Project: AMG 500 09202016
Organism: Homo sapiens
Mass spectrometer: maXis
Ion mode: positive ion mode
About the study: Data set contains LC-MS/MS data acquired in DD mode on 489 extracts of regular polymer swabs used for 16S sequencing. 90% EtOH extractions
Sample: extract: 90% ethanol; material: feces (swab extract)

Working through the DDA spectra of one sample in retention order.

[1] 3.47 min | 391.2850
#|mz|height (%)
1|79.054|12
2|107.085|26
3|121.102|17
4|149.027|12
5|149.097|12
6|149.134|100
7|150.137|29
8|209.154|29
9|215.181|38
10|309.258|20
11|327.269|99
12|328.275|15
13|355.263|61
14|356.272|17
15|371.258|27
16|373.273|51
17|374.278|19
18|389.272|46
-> Ion formula C24H39O4+; adduct and structure open. Class: Steroids and steroid derivatives. (p = 1.00)

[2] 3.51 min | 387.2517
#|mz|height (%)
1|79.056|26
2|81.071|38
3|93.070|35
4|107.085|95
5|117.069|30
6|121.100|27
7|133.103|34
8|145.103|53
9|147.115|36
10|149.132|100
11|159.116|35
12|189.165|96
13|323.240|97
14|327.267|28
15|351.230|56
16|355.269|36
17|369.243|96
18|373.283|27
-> Ion formula C24H35O4+; adduct and structure open. Class: Steroids and steroid derivatives. (p = 0.99)

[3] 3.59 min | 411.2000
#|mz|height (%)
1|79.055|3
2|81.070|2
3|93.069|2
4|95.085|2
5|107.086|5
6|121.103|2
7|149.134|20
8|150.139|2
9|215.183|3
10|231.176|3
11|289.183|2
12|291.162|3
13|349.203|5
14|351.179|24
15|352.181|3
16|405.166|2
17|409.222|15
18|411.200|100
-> Likely formula C19H32O8 ([M+Na]+, ion C19H32NaO8+). Class: Carboxylic acids and derivatives. (p = 0.95)

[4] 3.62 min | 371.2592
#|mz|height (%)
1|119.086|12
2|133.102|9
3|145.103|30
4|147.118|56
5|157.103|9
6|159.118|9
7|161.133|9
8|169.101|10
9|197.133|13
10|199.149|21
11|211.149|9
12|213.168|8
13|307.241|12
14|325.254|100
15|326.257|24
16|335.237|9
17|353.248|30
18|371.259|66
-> Ion formula C24H35O3+; adduct and structure open. Class: Steroids and steroid derivatives. (p = 1.00)

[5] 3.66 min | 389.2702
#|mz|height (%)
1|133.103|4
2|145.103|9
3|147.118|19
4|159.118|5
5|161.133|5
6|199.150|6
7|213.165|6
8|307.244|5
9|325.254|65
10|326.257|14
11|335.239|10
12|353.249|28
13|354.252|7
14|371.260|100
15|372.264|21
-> Ion formula C24H37O4+; adduct and structure open. Class: Steroids and steroid derivatives. (p = 1.00)

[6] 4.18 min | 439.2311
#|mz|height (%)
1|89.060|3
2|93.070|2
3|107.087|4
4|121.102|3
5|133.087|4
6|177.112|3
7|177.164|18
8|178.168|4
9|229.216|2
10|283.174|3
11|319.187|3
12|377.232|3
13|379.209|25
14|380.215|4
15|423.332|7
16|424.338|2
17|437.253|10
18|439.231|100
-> Likely formula C21H36O8 ([M+Na]+, ion C21H36NaO8+). (p = 0.93)

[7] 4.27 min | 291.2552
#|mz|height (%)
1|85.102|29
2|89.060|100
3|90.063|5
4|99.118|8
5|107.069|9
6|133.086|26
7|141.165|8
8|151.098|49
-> Likely formula C16H34O4 ([M+H]+, ion C16H35O4+). Class: Organooxygen compounds. (p = 0.96).
Ranked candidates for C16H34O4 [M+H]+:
  2-[2-(2-decoxyethoxy)ethoxy]ethanol, CCCCCCCCCCOCCOCCOCCO 0.30
  2-[2-[2-(8-methylnonoxy)ethoxy]ethoxy]ethanol, CC(C)CCCCCCCOCCOCCOCCO 0.16
  2-[2-[2-(7-methylnonoxy)ethoxy]ethoxy]ethanol, CCC(C)CCCCCCOCCOCCOCCO 0.06
  2-[2-[2-(3-methylnonoxy)ethoxy]ethoxy]ethanol, CCCCCCC(C)CCOCCOCCOCCO 0.06
  none of these 0.42

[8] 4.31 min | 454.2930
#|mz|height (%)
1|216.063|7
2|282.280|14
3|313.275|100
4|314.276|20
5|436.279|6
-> Level 3: LPE 16:0 | C21H44NO7P | [M+H]+.

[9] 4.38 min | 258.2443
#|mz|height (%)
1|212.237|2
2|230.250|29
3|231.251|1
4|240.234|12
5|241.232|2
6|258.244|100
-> Likely formula C15H31NO2 ([M+H]+, ion C15H32NO2+). (p = 0.95)

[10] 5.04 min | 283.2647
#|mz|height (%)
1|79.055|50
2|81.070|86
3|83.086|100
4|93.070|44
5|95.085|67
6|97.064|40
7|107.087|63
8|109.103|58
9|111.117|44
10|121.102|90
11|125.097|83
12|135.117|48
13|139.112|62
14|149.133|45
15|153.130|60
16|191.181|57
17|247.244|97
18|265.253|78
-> Ion formula C18H35O2+; adduct and structure open. (p = 1.00)

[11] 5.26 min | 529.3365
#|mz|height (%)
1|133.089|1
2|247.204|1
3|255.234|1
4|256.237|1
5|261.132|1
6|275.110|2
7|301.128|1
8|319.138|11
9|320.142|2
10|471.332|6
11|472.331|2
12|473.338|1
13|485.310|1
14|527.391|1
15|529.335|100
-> Likely formula C26H50O9 ([M+Na]+, ion C26H50NaO9+). (p = 0.99).
Ranked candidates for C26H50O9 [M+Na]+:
  CCCCCCCCCCCCCC(=O)OCCOCCOCCOCCOCCOCC(=O)O (in silico) 0.21
  none of these 0.79

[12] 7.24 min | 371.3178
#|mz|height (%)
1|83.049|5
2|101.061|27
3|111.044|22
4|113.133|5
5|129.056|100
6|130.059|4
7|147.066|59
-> [M+H]+, C22H42O4, CCCCC(CC)COC(=O)CCCCC(=O)OCC(CC)CCCC, Di(2-ethylhexyl) adipate [level 2] Stereochemistry is not determined.

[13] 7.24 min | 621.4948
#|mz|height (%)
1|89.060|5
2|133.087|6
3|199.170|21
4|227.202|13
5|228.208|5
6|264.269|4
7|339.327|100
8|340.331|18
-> Likely formula C34H68O9 ([M+H]+, ion C34H69O9+). (p = 0.91).
Ranked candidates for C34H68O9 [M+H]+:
  CCCCCCCCCCCCCCCCCCCC(=O)OCCOCCOCCOCCOCCOCCOCCO (in silico) 0.20
  none of these 0.80

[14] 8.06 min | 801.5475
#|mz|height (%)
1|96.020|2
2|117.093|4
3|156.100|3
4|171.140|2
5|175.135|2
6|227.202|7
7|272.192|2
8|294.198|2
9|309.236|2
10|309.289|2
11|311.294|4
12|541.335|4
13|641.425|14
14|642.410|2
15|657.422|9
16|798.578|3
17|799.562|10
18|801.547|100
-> Unassigned.

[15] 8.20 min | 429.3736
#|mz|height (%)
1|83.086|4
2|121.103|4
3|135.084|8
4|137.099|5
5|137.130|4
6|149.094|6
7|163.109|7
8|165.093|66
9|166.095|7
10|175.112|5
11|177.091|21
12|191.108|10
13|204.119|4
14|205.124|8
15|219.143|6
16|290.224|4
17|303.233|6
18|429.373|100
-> Ion formula C29H49O2+; adduct and structure open. Class: Prenol lipids. (p = 0.98).
Ranked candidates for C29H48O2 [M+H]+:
  Cc1c(C)c2c(c(C)c1O)CCC(C)(C=CCC(C)CCCC(C)CCCC(C)C)O2 0.26
  none of these 0.74

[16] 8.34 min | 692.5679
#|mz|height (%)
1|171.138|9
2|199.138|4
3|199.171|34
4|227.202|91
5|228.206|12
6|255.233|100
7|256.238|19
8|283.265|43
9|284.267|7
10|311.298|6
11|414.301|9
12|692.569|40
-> Likely formula C38H74O9 ([M+NH4]+, ion C38H78NO9+). (p = 0.90).
Ranked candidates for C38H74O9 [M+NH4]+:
  CCCCCCCCCCCCCC(=O)OCCOCCOCCOCCOCCOCCOC(=O)CCCCCCCCCCC (in silico) 0.22
  none of these 0.78

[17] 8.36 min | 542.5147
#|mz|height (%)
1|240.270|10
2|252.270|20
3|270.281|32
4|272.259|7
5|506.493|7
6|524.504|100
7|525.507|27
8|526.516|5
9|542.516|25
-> Likely formula C33H67NO4 ([M+H]+, ion C33H68NO4+). (p = 1.00)

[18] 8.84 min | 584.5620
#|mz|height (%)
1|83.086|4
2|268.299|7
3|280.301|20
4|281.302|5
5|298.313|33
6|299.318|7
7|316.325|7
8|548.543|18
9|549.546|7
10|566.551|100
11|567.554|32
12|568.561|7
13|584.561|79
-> Likely formula C36H73NO4 ([M+H]+, ion C36H74NO4+). Class: Sphingolipids. (p = 0.99)

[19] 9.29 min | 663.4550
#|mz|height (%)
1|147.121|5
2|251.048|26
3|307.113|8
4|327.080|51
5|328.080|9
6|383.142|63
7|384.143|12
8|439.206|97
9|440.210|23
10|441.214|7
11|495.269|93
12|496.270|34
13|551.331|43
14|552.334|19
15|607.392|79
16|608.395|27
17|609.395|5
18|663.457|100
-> Neutral formula C42H63O4P ([M+H]+); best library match Tris(2,4-di-tert-butylphenyl)phosphate, SMILES CC(C)(C)c1ccc(OP(=O)(Oc2ccc(C(C)(C)C)cc2C(C)(C)C)Oc2ccc(C(C)(C)C)cc2C(C)(C)C)c(C(C)(C)C)c1. Compound class: Organic acids and derivatives / Organic phosphoric acids and derivatives.
